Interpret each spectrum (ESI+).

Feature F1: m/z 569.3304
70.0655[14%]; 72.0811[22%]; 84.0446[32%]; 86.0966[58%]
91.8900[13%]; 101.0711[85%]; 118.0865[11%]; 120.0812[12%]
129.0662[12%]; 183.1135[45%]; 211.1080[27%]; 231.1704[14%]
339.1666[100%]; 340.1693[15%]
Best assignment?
C26H45N6O8+; most likely C26H44N6O8 as [M+H]+. No structure assigned. Class: Polypeptides. Eluted at 3.0 min.
Peak assignments: 70.0655 C4H8N+ | 72.0811 C4H10N+ | 84.0446 C4H6NO+ | 86.0966 C5H12N+ | 101.0711 C4H9N2O+ | 118.0865 C5H12NO2+ | 120.0812 C8H10N+ | 129.0662 C5H9N2O2+ | 183.1135 C9H15N2O2+ | 211.1080 C10H15N2O3+ | 231.1704 C11H23N2O3+ | 339.1666 C15H23N4O5+
Ranked candidates for C26H44N6O8 [M+H]+: 6% CCC(C)C(NC(=O)C(CCC(N)=O)NC(=O)C(NC(=O)C1CCC(=O)N1)C(C)C)C(=O)NC(C(=O)O)C(C)C (in silico) | 5% CC(C)CC(NC(=O)C(CCC(N)=O)NC(=O)C(NC(=O)C1CCC(=O)N1)C(C)C)C(=O)NC(C(=O)O)C(C)C (in silico) | 89% other

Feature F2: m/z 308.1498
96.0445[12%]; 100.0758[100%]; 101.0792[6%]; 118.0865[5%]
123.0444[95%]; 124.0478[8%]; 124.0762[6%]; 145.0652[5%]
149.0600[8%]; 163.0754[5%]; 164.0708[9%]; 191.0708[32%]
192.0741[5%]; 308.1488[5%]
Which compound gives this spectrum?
Composition C16H22NO5+; not identified further. Eluted at 2.9 min.
Peak assignments: 96.0445 C5H6NO+ | 100.0758 C5H10NO+ | 118.0865 C5H12NO2+ | 123.0444 C7H7O2+ | 124.0762 C7H10NO+ | 145.0652 C10H9O+ | 149.0600 C9H9O2+ | 163.0754 C10H11O2+ | 164.0708 C9H10NO2+ | 191.0708 C11H11O3+ | 308.1488 C16H22NO5+ precursor

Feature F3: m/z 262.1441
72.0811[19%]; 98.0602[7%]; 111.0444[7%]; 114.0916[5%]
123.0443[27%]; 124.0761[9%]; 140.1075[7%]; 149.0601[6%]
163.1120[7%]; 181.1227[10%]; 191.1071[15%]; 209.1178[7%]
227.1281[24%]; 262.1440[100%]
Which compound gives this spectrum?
C15H20NO3+; most likely C15H19NO3 as [M+H]+. No structure assigned. Eluted at 3.3 min.
Peak assignments: 72.0811 C4H10N+ | 98.0602 C5H8NO+ | 111.0444 C6H7O2+ | 114.0916 C6H12NO+ | 123.0443 C7H7O2+ | 124.0761 C7H10NO+ | 140.1075 C8H14NO+ | 149.0601 C9H9O2+ | 163.1120 C11H15O+ loss of C4H5NO2 | 181.1227 C11H17O2+ loss of C4H3NO | 191.1071 C12H15O2+ loss of C3H5NO | 209.1178 C12H17O3+ loss of C3H3N | 262.1440 C15H20NO3+ precursor
Ranked candidates for C15H19NO3 [M+H]+: 18% O=C(C=CCCc1ccc(O)c(O)c1)N1CCCC1 (in silico) | 82% other

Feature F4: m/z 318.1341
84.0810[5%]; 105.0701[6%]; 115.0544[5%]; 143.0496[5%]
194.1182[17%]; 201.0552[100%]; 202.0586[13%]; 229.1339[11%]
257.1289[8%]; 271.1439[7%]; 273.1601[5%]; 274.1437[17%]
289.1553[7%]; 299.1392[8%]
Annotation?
C17H20NO5+; most likely C17H19NO5 as [M+H]+. No structure assigned. Eluted at 3.8 min.
Peak assignments: 84.0810 C5H10N+ | 105.0701 C8H9+ | 115.0544 C9H7+ | 143.0496 C10H7O+ | 194.1182 C11H16NO2+ | 201.0552 C12H9O3+ | 274.1437 C16H20NO3+ loss of CO2
Ranked candidates for C17H19NO5 [M+H]+: 23% CC(C)C(NC(=O)C=CC=Cc1ccc2c(c1)OCO2)C(=O)O | 6% CC(CCNC(=O)C=CC=Cc1ccc2c(c1)OCO2)C(=O)O (in silico) | 71% other

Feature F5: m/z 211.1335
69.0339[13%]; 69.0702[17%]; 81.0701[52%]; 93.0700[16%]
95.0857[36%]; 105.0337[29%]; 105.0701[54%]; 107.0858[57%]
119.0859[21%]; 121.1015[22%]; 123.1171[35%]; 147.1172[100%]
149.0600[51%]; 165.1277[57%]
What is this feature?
Composition C12H19O3+; not identified further. May be an in-source fragment. Eluted at 3.2 min.
Peak assignments: 69.0339 C4H5O+ | 69.0702 C5H9+ | 81.0701 C6H9+ | 93.0700 C7H9+ | 95.0857 C7H11+ | 105.0337 C7H5O+ | 105.0701 C8H9+ | 107.0858 C8H11+ | 119.0859 C9H11+ loss of C3H8O3 | 121.1015 C9H13+ loss of C3H6O3 | 123.1171 C9H15+ loss of C3H4O3 | 147.1172 C11H15+ loss of CH2O2 + H2O | 149.0600 C9H9O2+ loss of C3H10O | 165.1277 C11H17O+ loss of CH2O2

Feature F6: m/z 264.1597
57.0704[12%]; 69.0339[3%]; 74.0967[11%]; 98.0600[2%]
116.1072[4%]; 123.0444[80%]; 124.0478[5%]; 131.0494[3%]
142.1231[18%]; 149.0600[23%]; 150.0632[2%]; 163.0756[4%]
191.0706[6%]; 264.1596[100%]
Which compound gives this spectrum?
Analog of 4,5-Dihydropiperlonguminine (CC(C)CNC(=O)C=CCCc1ccc2c(c1)OCO2); mass difference -12.0000, -C. That gives C15H21NO3 ([M+H]+). The formula is firmer than the structure. Eluted at 3.5 min.
Peak assignments: 57.0704 C4H9+ | 74.0967 C4H12N+ | 116.1072 C6H14NO+ | 123.0444 C7H7O2+ | 142.1231 C8H16NO+ | 149.0600 C9H9O2+ | 163.0756 C10H11O2+ | 191.0706 C11H11O3+ loss of C4H11N | 264.1596 C15H22NO3+ precursor

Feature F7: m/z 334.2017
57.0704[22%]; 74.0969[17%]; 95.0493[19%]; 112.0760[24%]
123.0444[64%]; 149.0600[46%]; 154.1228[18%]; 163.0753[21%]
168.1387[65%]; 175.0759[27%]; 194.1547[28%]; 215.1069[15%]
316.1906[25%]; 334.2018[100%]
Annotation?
C19H28NO4+; most likely C19H27NO4 as [M+H]+. No structure assigned. Class: Phenols. Eluted at 3.5 min.
Peak assignments: 57.0704 C4H9+ | 74.0969 C4H12N+ | 95.0493 C6H7O+ | 112.0760 C6H10NO+ | 123.0444 C7H7O2+ | 149.0600 C9H9O2+ | 154.1228 C9H16NO+ | 163.0753 C10H11O2+ | 168.1387 C10H18NO+ | 175.0759 C11H11O2+ | 194.1547 C12H20NO+ | 215.1069 C14H15O2+ | 316.1906 C19H26NO3+ loss of H2O | 334.2018 C19H28NO4+ precursor
Ranked candidates for C19H27NO4 [M+H]+: 17% CC(C)CNC(=O)C=CC=CCC(O)CCc1ccc(O)c(O)c1 (in silico) | 83% other

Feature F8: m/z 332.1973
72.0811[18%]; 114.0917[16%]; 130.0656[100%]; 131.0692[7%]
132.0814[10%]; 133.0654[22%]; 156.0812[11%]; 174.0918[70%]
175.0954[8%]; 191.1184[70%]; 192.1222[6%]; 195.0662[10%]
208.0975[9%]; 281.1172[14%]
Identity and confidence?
C18H26N3O3+; most likely C18H25N3O3 as [M+H]+. No structure assigned. Class: Carboxylic acids and derivatives. Eluted at 3.1 min.
Peak assignments: 72.0811 C4H10N+ | 114.0917 C6H12NO+ | 130.0656 C9H8N+ | 132.0814 C9H10N+ | 133.0654 C9H9O+ | 156.0812 C11H10N+ | 174.0918 C11H12NO+ | 191.1184 C11H15N2O+ | 208.0975 C11H14NO3+
Ranked candidates for C18H25N3O3 [M+H]+: 19% CC(=O)NC(C(=O)NC(CO)Cc1c[nH]c2ccccc12)C(C)C (in silico) | 81% other

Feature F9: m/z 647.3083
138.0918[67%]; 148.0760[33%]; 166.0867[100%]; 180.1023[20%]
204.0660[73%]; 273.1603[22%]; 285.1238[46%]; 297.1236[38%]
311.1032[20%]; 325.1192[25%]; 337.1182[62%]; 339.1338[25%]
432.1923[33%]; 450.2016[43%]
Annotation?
C35H43N4O8+; most likely C35H42N4O8 as [M+H]+. No structure assigned. Class: Tetrapyrroles and derivatives. Eluted at 3.8 min.
Peak assignments: 138.0918 C8H12NO+ | 148.0760 C9H10NO+ | 166.0867 C9H12NO2+ | 180.1023 C10H14NO2+ | 204.0660 C11H10NO3+ | 273.1603 C16H21N2O2+ | 285.1238 C16H17N2O3+ | 297.1236 C17H17N2O3+ | 311.1032 C17H15N2O4+ | 325.1192 C18H17N2O4+ | 337.1182 C19H17N2O4+ | 339.1338 C19H19N2O4+ | 432.1923 C25H26N3O4+ | 450.2016 C22H30N2O8+•
Ranked candidates for C35H42N4O8 [M+H]+: 13% CCC1=C(C)C(Cc2[nH]c(C3c4[nH]c(Cc5[nH]c(C=O)c(C)c5CCO)c(C)c4C(=O)C3C(=O)OC)c(CCC(=O)O)c2C)NC1=O (in silico) | 6% C=CC1=C(C)C(Cc2[nH]c(C3c4[nH]c(CC5(CO)NC(=O)C(C)=C5CC)c(C)c4C(=O)C3C(=O)OC)c(CCC(=O)O)c2C)NC1=O | 81% other

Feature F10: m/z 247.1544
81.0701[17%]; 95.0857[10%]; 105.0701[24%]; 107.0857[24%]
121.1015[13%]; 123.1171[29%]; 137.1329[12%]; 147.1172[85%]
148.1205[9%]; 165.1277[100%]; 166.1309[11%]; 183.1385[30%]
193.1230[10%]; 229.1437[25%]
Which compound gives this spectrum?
C12H23O5+; most likely C12H22O5 as [M+H]+. No structure assigned. Eluted at 3.2 min.
Peak assignments: 81.0701 C6H9+ | 95.0857 C7H11+ | 105.0701 C8H9+ | 107.0857 C8H11+ | 121.1015 C9H13+ | 123.1171 C9H15+ | 137.1329 C10H17+ | 147.1172 C11H15+ | 165.1277 C11H17O+ loss of CH6O4 | 183.1385 C11H19O2+ loss of CH2O2 + H2O | 193.1230 C12H17O2+ loss of 3 H2O | 229.1437 C12H21O4+ loss of H2O
Ranked candidates for C12H22O5 [M+H]+: 30% 3-hydroxydodecanedioic acid, O=C(O)CCCCCCCCC(O)CC(=O)O | 8% 6-hydroxydodecanedioic acid, O=C(O)CCCCCC(O)CCCCC(=O)O | 5% 5-hydroxydodecanedioic acid, O=C(O)CCCCCCC(O)CCCC(=O)O | 57% other

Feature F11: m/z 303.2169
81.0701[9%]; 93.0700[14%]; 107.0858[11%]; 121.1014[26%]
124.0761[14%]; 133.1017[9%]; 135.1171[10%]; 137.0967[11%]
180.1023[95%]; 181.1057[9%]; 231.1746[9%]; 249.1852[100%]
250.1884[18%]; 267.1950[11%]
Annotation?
C16H31O5+; most likely C16H30O5 as [M+H]+. No structure assigned. Class: Fatty Acyls. Eluted at 3.9 min.
Peak assignments: 81.0701 C6H9+ | 93.0700 C7H9+ | 107.0858 C8H11+ | 121.1014 C9H13+ | 133.1017 C10H13+ | 135.1171 C10H15+ | 137.0967 C9H13O+ | 231.1746 C16H23O+ loss of H8O4 | 249.1852 C16H25O2+ loss of 3 H2O

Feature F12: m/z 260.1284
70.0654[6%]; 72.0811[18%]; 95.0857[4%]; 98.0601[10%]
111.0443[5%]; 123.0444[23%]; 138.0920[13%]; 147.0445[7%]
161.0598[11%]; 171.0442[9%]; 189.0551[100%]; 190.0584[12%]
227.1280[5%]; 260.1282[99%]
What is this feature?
C15H18NO3+; most likely C15H17NO3 as [M+H]+. No structure assigned. Eluted at 3.3 min.
Peak assignments: 70.0654 C4H8N+ | 72.0811 C4H10N+ | 95.0857 C7H11+ | 98.0601 C5H8NO+ | 111.0443 C6H7O2+ | 123.0444 C7H7O2+ | 138.0920 C8H12NO+ | 147.0445 C9H7O2+ | 161.0598 C10H9O2+ loss of C5H9NO | 171.0442 C11H7O2+ loss of C4H11NO | 189.0551 C11H9O3+ loss of C4H9N | 260.1282 C15H18NO3+ precursor
Ranked candidates for C15H17NO3 [M+H]+: 17% O=C(C=CC=Cc1ccc(O)c(O)c1)N1CCCC1 (in silico) | 83% other

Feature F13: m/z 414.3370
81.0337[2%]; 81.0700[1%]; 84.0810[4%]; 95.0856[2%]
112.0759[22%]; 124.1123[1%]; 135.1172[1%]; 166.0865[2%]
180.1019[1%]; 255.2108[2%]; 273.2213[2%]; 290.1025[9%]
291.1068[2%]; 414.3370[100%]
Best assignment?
Composition C27H44NO2+; not identified further. Eluted at 3.6 min.
Peak assignments: 81.0337 C5H5O+ | 81.0700 C6H9+ | 84.0810 C5H10N+ | 95.0856 C7H11+ | 112.0759 C6H10NO+ | 124.1123 C8H14N+ | 135.1172 C10H15+ | 166.0865 C9H12NO2+ | 180.1019 C10H14NO2+ | 255.2108 C19H27+ | 273.2213 C19H29O+ | 414.3370 C27H44NO2+ precursor
Ranked candidates for C27H43NO2 [M+H]+: 12% CC1=C2CC3C(CCC4CC(O)CCC43C)C2CCC12OC1CC(C)CNC1C2C | 6% CC1C=CC2(NC1)OC1CC3C4CCC5CC(O)CCC5(C)C4CCC3(C)C1C2C (in silico) | 5% CC1CN=C(C(=O)C(C)C2CCC3C4CCC5CC(O)CCC5(C)C4CCC23C)C1 | 5% CC1CNC2=C(C1)OC1CC3C4CCC5CC(O)CCC5(C)C4CCC3(C)C1C2C | 72% other

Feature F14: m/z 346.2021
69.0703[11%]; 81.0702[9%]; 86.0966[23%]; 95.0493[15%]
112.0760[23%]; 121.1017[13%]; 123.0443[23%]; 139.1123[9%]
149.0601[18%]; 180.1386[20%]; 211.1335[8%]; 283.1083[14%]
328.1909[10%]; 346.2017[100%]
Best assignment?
Ion formula probably C20H28NO4+. Eluted at 3.6 min.
Peak assignments: 69.0703 C5H9+ | 81.0702 C6H9+ | 86.0966 C5H12N+ | 95.0493 C6H7O+ | 112.0760 C6H10NO+ | 121.1017 C9H13+ | 123.0443 C7H7O2+ | 139.1123 C9H15O+ | 149.0601 C9H9O2+ | 180.1386 C11H18NO+ | 211.1335 C12H19O3+ | 328.1909 C20H26NO3+ loss of H2O | 346.2017 C20H28NO4+ precursor

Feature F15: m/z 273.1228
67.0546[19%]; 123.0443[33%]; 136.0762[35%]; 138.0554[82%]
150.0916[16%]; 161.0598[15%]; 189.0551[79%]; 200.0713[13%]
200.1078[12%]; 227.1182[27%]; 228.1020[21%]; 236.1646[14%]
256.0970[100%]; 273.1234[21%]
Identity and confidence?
Ion C15H17N2O3+; neutral C15H16N2O3, RDBE 9; structure open. Eluted at 3.8 min.
Peak assignments: 67.0546 C5H7+ | 123.0443 C7H7O2+ | 136.0762 C8H10NO+ | 138.0554 C7H8NO2+ | 150.0916 C9H12NO+ | 161.0598 C10H9O2+ | 189.0551 C11H9O3+ loss of C4H8N2 | 200.0713 C12H10NO2+ loss of C3H7NO | 200.1078 C13H14NO+ loss of C2H3NO2 | 227.1182 C14H15N2O+ loss of CH2O2 | 228.1020 C14H14NO2+ loss of CH3NO | 256.0970 C15H14NO3+ loss of NH3 | 273.1234 C15H17N2O3+ precursor

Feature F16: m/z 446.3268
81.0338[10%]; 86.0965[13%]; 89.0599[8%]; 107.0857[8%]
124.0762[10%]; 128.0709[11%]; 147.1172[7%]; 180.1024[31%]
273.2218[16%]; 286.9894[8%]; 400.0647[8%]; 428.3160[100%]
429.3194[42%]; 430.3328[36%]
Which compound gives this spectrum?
Composition C27H44NO4+; not identified further. Class: Steroids and steroid derivatives. Eluted at 3.3 min.
Peak assignments: 81.0338 C5H5O+ | 86.0965 C5H12N+ | 107.0857 C8H11+ | 124.0762 C7H10NO+ | 128.0709 C6H10NO2+ | 147.1172 C11H15+ | 180.1024 C10H14NO2+ | 273.2218 C19H29O+ | 428.3160 C27H42NO3+ loss of H2O

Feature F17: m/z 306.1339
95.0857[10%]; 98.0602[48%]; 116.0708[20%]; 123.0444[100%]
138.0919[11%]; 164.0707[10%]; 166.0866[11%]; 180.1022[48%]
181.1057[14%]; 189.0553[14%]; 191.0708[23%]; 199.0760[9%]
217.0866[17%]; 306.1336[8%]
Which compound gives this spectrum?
Composition C16H20NO5+; not identified further. Eluted at 3.2 min.
Peak assignments: 95.0857 C7H11+ | 98.0602 C5H8NO+ | 116.0708 C5H10NO2+ | 123.0444 C7H7O2+ | 138.0919 C8H12NO+ | 164.0707 C9H10NO2+ | 166.0866 C9H12NO2+ | 180.1022 C10H14NO2+ | 189.0553 C11H9O3+ | 191.0708 C11H11O3+ | 199.0760 C13H11O2+ | 217.0866 C13H13O3+ loss of C3H7NO2 | 306.1336 C16H20NO5+ precursor

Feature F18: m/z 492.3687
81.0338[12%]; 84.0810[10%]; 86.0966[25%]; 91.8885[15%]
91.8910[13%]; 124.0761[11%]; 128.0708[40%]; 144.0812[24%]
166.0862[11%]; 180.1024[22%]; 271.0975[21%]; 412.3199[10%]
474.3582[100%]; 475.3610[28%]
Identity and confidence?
C29H50NO5+; most likely C29H49NO5 as [M+H]+. No structure assigned. Eluted at 3.2 min.
Peak assignments: 81.0338 C5H5O+ | 84.0810 C5H10N+ | 86.0966 C5H12N+ | 124.0761 C7H10NO+ | 128.0708 C6H10NO2+ | 144.0812 C10H10N+ | 166.0862 C9H12NO2+ | 180.1024 C10H14NO2+ | 474.3582 C29H48NO4+ loss of H2O
Ranked candidates for C29H49NO5 [M+H]+: 14% 3-(3,4-dihydroxyphenyl)-2-(icosanoylamino)propanoic acid, CCCCCCCCCCCCCCCCCCCC(=O)NC(Cc1ccc(O)c(O)c1)C(=O)O (in silico) | 86% other

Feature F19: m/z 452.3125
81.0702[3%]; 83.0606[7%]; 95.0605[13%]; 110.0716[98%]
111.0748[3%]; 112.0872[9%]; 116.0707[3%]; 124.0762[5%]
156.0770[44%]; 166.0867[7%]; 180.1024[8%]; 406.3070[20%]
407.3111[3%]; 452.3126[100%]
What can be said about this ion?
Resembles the [M+H]+ spectrum of FA 18:2 amide of histidine (m/z 418.3064); the precursor differs by +H2O2. Formula C24H41N3O5, [M+H]+. Reads as two hydroxyls across a double bond. The link is tentative. Eluted at 3.5 min.
Peak assignments: 81.0702 C6H9+ | 83.0606 C4H7N2+ | 95.0605 C5H7N2+ | 110.0716 C5H8N3+ | 112.0872 C5H10N3+ | 156.0770 C6H10N3O2+ | 406.3070 C23H40N3O3+ loss of CH2O2 | 452.3126 C24H42N3O5+ precursor

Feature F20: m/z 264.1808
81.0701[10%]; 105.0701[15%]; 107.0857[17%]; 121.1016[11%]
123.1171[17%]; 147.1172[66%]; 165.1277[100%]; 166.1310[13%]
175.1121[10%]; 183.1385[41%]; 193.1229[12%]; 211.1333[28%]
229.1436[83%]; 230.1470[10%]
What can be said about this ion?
C12H26NO5+; most likely C12H22O5 as [M+NH4]+. No structure assigned. Eluted at 3.2 min.
Peak assignments: 81.0701 C6H9+ | 105.0701 C8H9+ | 107.0857 C8H11+ | 121.1016 C9H13+ | 123.1171 C9H15+ | 147.1172 C11H15+ | 165.1277 C11H17O+ loss of CH9NO4 | 175.1121 C12H15O+ loss of H11NO4 | 183.1385 C11H19O2+ loss of CH7NO3 | 193.1229 C12H17O2+ loss of H9NO3 | 211.1333 C12H19O3+ loss of 2 H2O + NH3 | 229.1436 C12H21O4+ loss of H2O + NH3

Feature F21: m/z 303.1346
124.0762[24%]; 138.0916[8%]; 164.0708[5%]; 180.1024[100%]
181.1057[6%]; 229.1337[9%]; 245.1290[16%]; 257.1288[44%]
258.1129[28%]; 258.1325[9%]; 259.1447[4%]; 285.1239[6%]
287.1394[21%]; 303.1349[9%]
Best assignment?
C16H19N2O4+; most likely C16H18N2O4 as [M+H]+. No structure assigned. Eluted at 3.1 min.
Peak assignments: 124.0762 C7H10NO+ | 138.0916 C8H12NO+ | 164.0708 C9H10NO2+ | 180.1024 C10H14NO2+ | 229.1337 C14H17N2O+ loss of C2H2O3 | 245.1290 C14H17N2O2+ loss of C2H2O2 | 257.1288 C15H17N2O2+ loss of CH2O2 | 258.1129 C15H16NO3+ loss of CH3NO | 259.1447 C15H19N2O2+ loss of CO2 | 285.1239 C16H17N2O3+ loss of H2O | 303.1349 C16H19N2O4+ precursor

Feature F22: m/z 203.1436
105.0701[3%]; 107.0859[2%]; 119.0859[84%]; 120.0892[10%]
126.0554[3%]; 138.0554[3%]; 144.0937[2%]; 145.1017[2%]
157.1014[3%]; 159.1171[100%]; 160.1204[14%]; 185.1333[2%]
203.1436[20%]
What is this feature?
Composition C14H19O+; not identified further. Eluted at 2.8 min.
Peak assignments: 119.0859 C9H11+ loss of C5H8O | 159.1171 C12H15+ loss of C2H4O | 203.1436 C14H19O+ precursor

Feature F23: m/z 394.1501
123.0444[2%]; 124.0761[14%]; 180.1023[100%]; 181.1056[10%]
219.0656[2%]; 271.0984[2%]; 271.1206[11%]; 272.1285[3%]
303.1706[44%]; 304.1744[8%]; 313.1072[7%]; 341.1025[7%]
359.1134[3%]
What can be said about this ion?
Composition C19H24NO8+; not identified further. Eluted at 3.0 min.
Peak assignments: 180.1023 C10H14NO2+ | 271.1206 C16H17NO3+• | 313.1072 C18H17O5+ loss of CH7NO3 | 341.1025 C19H17O6+ loss of 2 H2O + NH3

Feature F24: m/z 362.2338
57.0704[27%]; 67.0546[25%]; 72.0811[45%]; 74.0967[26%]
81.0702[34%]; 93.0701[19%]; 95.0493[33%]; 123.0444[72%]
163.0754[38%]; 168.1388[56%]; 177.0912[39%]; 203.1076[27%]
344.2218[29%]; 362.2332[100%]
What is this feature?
C21H32NO4+; most likely C21H31NO4 as [M+H]+. No structure assigned. Eluted at 3.9 min.
Peak assignments: 57.0704 C4H9+ | 67.0546 C5H7+ | 72.0811 C4H10N+ | 74.0967 C4H12N+ | 81.0702 C6H9+ | 93.0701 C7H9+ | 95.0493 C6H7O+ | 123.0444 C7H7O2+ | 163.0754 C10H11O2+ | 168.1388 C10H18NO+ | 177.0912 C11H13O2+ | 203.1076 C13H15O2+ | 344.2218 C21H30NO3+ loss of H2O | 362.2332 C21H32NO4+ precursor

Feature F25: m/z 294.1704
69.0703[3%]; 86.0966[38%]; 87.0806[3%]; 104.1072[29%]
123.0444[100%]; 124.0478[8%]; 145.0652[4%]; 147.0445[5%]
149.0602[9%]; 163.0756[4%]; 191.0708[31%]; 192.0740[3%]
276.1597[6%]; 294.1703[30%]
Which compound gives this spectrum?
Composition C16H24NO4+; not identified further. Class: Phenols. Eluted at 2.9 min.
Peak assignments: 86.0966 C5H12N+ | 104.1072 C5H14NO+ | 123.0444 C7H7O2+ | 145.0652 C10H9O+ | 147.0445 C9H7O2+ | 149.0602 C9H9O2+ | 163.0756 C10H11O2+ | 191.0708 C11H11O3+ | 276.1597 C16H22NO3+ loss of H2O | 294.1703 C16H24NO4+ precursor

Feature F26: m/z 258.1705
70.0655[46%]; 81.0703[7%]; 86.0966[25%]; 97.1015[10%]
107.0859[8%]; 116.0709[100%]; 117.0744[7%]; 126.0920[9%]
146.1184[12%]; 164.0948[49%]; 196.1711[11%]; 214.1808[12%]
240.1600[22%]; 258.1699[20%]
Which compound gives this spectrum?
C13H24NO4+; most likely C13H23NO4 as [M+H]+. No structure assigned. Class: Carboxylic acids and derivatives. Eluted at 2.9 min.
Peak assignments: 70.0655 C4H8N+ | 81.0703 C6H9+ | 86.0966 C5H12N+ | 97.1015 C7H13+ | 107.0859 C8H11+ | 116.0709 C5H10NO2+ | 126.0920 C7H12NO+ | 146.1184 C7H16NO2+ | 214.1808 C12H24NO2+ loss of CO2 | 240.1600 C13H22NO3+ loss of H2O | 258.1699 C13H24NO4+ precursor
Ranked candidates for C13H23NO4 [M+H]+: 15% CCCCCC(O)CC(=O)N1CCCC1C(=O)O (in silico) | 85% other

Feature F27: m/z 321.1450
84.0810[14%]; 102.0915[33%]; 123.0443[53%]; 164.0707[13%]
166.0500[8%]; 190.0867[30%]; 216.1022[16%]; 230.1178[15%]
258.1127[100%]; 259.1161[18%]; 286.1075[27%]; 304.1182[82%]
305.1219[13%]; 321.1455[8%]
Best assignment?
Composition C16H21N2O5+; not identified further. Eluted at 3.3 min.
Peak assignments: 84.0810 C5H10N+ | 102.0915 C5H12NO+ | 123.0443 C7H7O2+ | 164.0707 C9H10NO2+ | 166.0500 C8H8NO3+ | 190.0867 C11H12NO2+ | 216.1022 C13H14NO2+ | 230.1178 C14H16NO2+ loss of C2H5NO3 | 258.1127 C15H16NO3+ loss of CH5NO2 | 286.1075 C16H16NO4+ loss of H2O + NH3 | 304.1182 C16H18NO5+ loss of NH3 | 321.1455 C16H21N2O5+ precursor

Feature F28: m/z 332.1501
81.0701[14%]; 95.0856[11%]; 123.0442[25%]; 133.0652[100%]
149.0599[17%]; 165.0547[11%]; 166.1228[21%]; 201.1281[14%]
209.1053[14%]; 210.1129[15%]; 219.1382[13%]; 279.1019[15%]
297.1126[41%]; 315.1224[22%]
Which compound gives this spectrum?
Composition C18H22NO5+; not identified further. Class: Furanoid lignans. Eluted at 3.3 min.
Peak assignments: 81.0701 C6H9+ | 95.0856 C7H11+ | 123.0442 C7H7O2+ | 133.0652 C9H9O+ | 149.0599 C9H9O2+ | 165.0547 C9H9O3+ | 166.1228 C10H16NO+ | 201.1281 C14H17O+ | 209.1053 C11H15NO3+• | 210.1129 C11H16NO3+ | 219.1382 C14H19O2+ | 279.1019 C18H15O3+ loss of 2 H2O + NH3 | 297.1126 C18H17O4+ loss of H2O + NH3 | 315.1224 C18H19O5+ loss of NH3

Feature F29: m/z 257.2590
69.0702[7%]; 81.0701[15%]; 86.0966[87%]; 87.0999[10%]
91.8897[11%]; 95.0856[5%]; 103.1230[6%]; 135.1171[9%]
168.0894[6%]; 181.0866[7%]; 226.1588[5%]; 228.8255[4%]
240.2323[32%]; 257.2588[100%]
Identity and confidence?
Level 3: C15H32N2O | [M+H]+ | CCCCCCCCCC(=O)NCCCCCN or isomer. Eluted at 3.7 min.
Peak assignments: 69.0702 C5H9+ | 81.0701 C6H9+ | 86.0966 C5H12N+ | 95.0856 C7H11+ | 103.1230 C5H15N2+ | 240.2323 C15H30NO+ loss of NH3 | 257.2588 C15H33N2O+ precursor

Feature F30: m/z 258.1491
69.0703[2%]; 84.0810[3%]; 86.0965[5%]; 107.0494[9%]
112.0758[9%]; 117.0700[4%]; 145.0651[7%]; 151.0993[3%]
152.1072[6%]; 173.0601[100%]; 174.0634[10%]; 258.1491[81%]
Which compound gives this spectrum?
Composition C16H20NO2+; not identified further. Class: Piperidines. Eluted at 4.0 min.
Peak assignments: 86.0965 C5H12N+ | 107.0494 C7H7O+ | 112.0758 C6H10NO+ | 145.0651 C10H9O+ | 152.1072 C9H14NO+ | 173.0601 C11H9O2+ loss of C5H11N | 258.1491 C16H20NO2+ precursor

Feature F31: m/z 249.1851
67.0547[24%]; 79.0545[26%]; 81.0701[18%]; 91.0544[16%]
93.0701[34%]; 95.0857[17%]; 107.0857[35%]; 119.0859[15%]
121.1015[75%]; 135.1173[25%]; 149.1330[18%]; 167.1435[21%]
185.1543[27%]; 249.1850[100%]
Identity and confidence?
Composition C16H25O2+; not identified further. Eluted at 3.9 min.
Peak assignments: 67.0547 C5H7+ | 79.0545 C6H7+ | 81.0701 C6H9+ | 91.0544 C7H7+ | 93.0701 C7H9+ | 95.0857 C7H11+ | 107.0857 C8H11+ | 119.0859 C9H11+ | 121.1015 C9H13+ | 135.1173 C10H15+ | 149.1330 C11H17+ | 167.1435 C11H19O+ loss of C5H6O | 185.1543 C11H21O2+ loss of C5H4 | 249.1850 C16H25O2+ precursor

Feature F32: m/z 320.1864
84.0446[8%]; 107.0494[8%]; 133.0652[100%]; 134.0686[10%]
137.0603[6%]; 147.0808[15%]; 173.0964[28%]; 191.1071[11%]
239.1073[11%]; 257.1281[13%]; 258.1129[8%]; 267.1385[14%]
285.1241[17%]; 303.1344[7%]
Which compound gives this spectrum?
C18H26NO4+; most likely C18H22O4 as [M+NH4]+. No structure assigned. Eluted at 3.0 min.
Peak assignments: 107.0494 C7H7O+ | 133.0652 C9H9O+ | 137.0603 C8H9O2+ | 147.0808 C10H11O+ | 173.0964 C12H13O+ | 191.1071 C12H15O2+ | 239.1073 C16H15O2+ loss of C2H11NO2 | 258.1129 C15H16NO3+ loss of C3H10O | 267.1385 C18H19O2+ loss of 2 H2O + NH3
Ranked candidates for C18H22O4 [M+NH4]+: 30% Enterodiol, OCC(Cc1cccc(O)c1)C(CO)Cc1cccc(O)c1 | 4% 1,6-bis(4-hydroxyphenyl)hexane-1,6-diol, Oc1ccc(C(O)CCCCC(O)c2ccc(O)cc2)cc1 | 66% other

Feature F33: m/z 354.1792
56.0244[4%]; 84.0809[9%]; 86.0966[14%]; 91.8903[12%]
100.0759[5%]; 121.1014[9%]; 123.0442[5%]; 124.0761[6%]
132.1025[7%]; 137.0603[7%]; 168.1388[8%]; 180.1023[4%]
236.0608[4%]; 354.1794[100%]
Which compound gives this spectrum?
C18H25N3NaO3+; most likely C18H25N3O3 as [M+Na]+. No structure assigned. Class: Carboxylic acids and derivatives. Another ion of the same compound would help confirm this. Eluted at 3.1 min.
Peak assignments: 84.0809 C5H10N+ | 86.0966 C5H12N+ | 100.0759 C5H10NO+ | 121.1014 C9H13+ | 123.0442 C7H7O2+ | 124.0761 C7H10NO+ | 132.1025 C6H14NO2+ | 137.0603 C8H9O2+ | 168.1388 C10H18NO+ | 180.1023 C10H14NO2+ | 354.1794 C18H25N3NaO3+ precursor

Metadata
Species: Homo sapiens
Instrument: Q Exactive
Preparation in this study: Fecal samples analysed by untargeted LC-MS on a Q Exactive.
Clinical group: inflammatory bowel disease
Material: feces
Project: IBD Stool Samples Metabolomics
